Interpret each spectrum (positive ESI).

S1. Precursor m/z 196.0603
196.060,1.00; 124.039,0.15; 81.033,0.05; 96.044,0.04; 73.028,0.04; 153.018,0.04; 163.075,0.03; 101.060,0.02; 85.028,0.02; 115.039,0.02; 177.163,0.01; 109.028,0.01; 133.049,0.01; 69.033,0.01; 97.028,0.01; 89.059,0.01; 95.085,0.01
Composition C9H10NO4+; not identified further. Estimated probability 0.96. RT = 80 s.
Peaks:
m/z 196.060 C9H10NO4+ precursor
m/z 153.018 C7H5O4+ (C2H5N lost)
m/z 124.039 C6H6NO2+ (C3H4O2 lost)
m/z 115.039 C5H7O3+ (C4H3NO lost)
m/z 109.028 C6H5O2+ (C3H5NO2 lost)
m/z 97.028 C5H5O2+ (C4H5NO2 lost)
m/z 96.044 C5H6NO+
m/z 85.028 C4H5O2+
m/z 81.033 C5H5O+
m/z 73.028 C3H5O2+
m/z 69.033 C4H5O+

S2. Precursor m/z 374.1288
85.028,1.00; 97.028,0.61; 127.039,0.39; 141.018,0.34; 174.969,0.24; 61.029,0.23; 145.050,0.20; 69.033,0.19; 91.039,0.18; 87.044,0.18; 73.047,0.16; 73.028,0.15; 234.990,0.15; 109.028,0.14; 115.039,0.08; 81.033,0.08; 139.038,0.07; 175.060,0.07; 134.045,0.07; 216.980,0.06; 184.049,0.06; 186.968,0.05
Likely formula C12H20O12 ([M+NH4]+, ion C12H24NO12+). Estimated probability 0.95. RT = 82 s.
Chance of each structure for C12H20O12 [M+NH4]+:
0.06 Glca-gal, O=C(O)C1OC(OC2C(O)C(O)OC(CO)C2O)C(O)C(O)C1O
0.04 4-O-Glucopyranuronosyl-galactose, O=C(O)C1OC(OC2C(CO)OC(O)C(O)C2O)C(O)C(O)C1O
0.90 something else
Peaks:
m/z 175.060 C7H11O5+
m/z 145.050 C6H9O4+
m/z 141.018 C6H5O4+
m/z 139.038 C7H7O3+
m/z 127.039 C6H7O3+
m/z 115.039 C5H7O3+
m/z 109.028 C6H5O2+
m/z 97.028 C5H5O2+
m/z 91.039 C3H7O3+
m/z 87.044 C4H7O2+
m/z 85.028 C4H5O2+
m/z 81.033 C5H5O+
m/z 73.028 C3H5O2+
m/z 69.033 C4H5O+
m/z 61.029 C2H5O2+

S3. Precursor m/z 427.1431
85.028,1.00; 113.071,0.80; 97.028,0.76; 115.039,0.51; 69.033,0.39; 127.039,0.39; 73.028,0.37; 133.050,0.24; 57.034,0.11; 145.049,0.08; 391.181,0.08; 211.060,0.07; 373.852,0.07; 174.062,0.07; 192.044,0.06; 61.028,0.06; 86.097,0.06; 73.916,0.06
Composition C16H27O13+; not identified further. Estimated probability 0.98. RT = 82 s.
Peaks:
m/z 211.060 C10H11O5+
m/z 145.049 C6H9O4+
m/z 133.050 C5H9O4+
m/z 127.039 C6H7O3+
m/z 115.039 C5H7O3+
m/z 97.028 C5H5O2+
m/z 85.028 C4H5O2+
m/z 73.028 C3H5O2+
m/z 69.033 C4H5O+
m/z 61.028 C2H5O2+
m/z 57.034 C3H5O+

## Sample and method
Organisms in the study include: Aspergillaceae sp., Meruliaceae sp.
Acquired on: Q Exactive Plus
Extract: 50/50 methanol/water
Material: unwetted wood shavings
Project: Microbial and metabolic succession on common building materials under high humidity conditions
